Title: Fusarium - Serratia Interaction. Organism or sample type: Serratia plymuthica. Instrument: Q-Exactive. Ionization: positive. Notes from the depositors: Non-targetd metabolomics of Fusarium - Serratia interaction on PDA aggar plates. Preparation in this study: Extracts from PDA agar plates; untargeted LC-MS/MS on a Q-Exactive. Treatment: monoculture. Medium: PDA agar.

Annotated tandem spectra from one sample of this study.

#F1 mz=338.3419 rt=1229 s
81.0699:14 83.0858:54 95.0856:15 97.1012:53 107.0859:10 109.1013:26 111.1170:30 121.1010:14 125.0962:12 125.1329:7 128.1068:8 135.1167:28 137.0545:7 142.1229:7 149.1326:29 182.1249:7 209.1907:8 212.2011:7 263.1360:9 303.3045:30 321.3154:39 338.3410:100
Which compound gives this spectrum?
Fragments: 321.3154 C22H41O+, 97.1012 C7H13+, 83.0858 C6H11+. Lipid FA 22:1 amide (C22H43NO, [M+H]+); chains and positions are not fixed. Confidence 0.93.

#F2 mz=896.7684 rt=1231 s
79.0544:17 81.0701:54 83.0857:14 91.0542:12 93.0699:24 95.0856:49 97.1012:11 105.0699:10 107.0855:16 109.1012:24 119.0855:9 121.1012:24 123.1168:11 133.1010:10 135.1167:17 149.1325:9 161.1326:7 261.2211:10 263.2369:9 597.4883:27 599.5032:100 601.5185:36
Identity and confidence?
Fragment formulas: 601.5185 C39H69O4+, 599.5032 C39H67O4+, 597.4883 C39H65O4+, 95.0856 C7H11+, 93.0699 C7H9+, 81.0701 C6H9+. Lipid: TG 54:6 (C57H98O6, [M+NH4]+).

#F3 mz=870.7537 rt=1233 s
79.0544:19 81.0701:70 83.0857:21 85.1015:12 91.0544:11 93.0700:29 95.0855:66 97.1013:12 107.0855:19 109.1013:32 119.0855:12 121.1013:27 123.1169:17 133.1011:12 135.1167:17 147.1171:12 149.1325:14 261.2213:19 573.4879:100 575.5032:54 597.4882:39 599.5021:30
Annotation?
Assigned ions: 575.5032 C37H67O4+, 573.4879 C37H65O4+, 95.0855 C7H11+, 81.0701 C6H9+. Lipid: TG 52:5 (C55H96O6, [M+NH4]+). Only the total of carbons and double bonds is known.

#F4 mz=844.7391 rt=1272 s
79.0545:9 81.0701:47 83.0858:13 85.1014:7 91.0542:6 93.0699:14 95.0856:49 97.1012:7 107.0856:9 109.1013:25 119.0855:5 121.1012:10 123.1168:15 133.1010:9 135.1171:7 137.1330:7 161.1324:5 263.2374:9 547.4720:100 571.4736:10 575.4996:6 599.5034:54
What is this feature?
Main product ions: 599.5034 C39H67O4+, 547.4720 C35H63O4+. Lipid: TG 50:4 (C53H94O6, [M+NH4]+).

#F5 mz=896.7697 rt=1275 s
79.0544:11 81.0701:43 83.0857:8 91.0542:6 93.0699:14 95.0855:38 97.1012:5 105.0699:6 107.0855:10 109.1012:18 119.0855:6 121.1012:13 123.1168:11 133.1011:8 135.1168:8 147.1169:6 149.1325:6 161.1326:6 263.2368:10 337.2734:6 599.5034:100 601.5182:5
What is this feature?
Fragments: 599.5034 C39H67O4+, 81.0701 C6H9+. Lipid: TG 54:6 (C57H98O6, [M+NH4]+).

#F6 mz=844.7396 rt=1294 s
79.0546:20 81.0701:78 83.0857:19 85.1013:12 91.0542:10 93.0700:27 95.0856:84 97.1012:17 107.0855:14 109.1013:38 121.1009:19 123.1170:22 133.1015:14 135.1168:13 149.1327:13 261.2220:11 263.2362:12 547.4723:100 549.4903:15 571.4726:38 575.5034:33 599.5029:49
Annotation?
triacylglycerol; TG 50:4; C53H94O6; [M+NH4]+. Only the total of carbons and double bonds is known.

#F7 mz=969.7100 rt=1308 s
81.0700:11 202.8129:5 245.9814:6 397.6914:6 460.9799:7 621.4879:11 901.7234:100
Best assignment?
No confident match or formula.

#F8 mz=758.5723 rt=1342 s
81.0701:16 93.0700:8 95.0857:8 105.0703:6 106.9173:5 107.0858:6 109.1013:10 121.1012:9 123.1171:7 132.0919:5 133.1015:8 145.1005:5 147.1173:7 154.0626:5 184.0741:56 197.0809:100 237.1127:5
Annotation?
Assigned ions: 197.0809 C10H13O4+, 184.0741 C5H15NO4P+, 81.0701 C6H9+. phosphatidylcholine; PC 34:2; C42H80NO8P; [M+H]+. Only the total of carbons and double bonds is known.

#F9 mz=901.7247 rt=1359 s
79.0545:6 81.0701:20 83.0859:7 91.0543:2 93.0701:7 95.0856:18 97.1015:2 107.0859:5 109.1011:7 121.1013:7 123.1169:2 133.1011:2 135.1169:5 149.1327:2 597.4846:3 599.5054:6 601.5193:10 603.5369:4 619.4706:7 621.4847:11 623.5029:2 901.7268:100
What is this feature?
Likely formula C57H98O6 ([M+Na]+, ion C57H98NaO6+). Likely class: Glycerolipids. Confidence 0.94.

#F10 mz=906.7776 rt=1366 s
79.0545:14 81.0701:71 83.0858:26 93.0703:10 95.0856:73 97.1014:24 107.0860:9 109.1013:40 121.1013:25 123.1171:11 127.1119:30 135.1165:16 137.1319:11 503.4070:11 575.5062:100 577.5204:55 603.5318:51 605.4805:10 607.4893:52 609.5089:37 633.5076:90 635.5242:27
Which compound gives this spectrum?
Peaks explained: 633.5076 C39H69O6+, 603.5318 C39H71O4+, 577.5204 C37H69O4+, 575.5062 C37H67O4+, 95.0856 C7H11+, 81.0701 C6H9+. Formula only (level 4): C55H100O8, [M+NH4]+.

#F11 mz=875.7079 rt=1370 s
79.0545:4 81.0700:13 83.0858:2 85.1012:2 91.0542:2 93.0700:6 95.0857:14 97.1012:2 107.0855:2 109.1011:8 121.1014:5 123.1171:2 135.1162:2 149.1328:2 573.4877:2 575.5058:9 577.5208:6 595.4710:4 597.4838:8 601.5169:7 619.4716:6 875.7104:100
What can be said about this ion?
Main product ions: 597.4838 C37H66NaO4+, 575.5058 C37H67O4+, 95.0857 C7H11+, 81.0700 C6H9+. Likely formula C55H96O6 ([M+Na]+, ion C55H96NaO6+). Likely class: Glycerolipids. Confidence 0.96.

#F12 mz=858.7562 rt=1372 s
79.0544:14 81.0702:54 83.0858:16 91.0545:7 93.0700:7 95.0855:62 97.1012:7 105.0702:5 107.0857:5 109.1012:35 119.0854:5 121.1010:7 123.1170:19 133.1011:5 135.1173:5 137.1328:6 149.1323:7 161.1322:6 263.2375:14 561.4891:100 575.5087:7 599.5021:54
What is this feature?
triacylglycerol; TG 51:4; C54H96O6; [M+NH4]+.
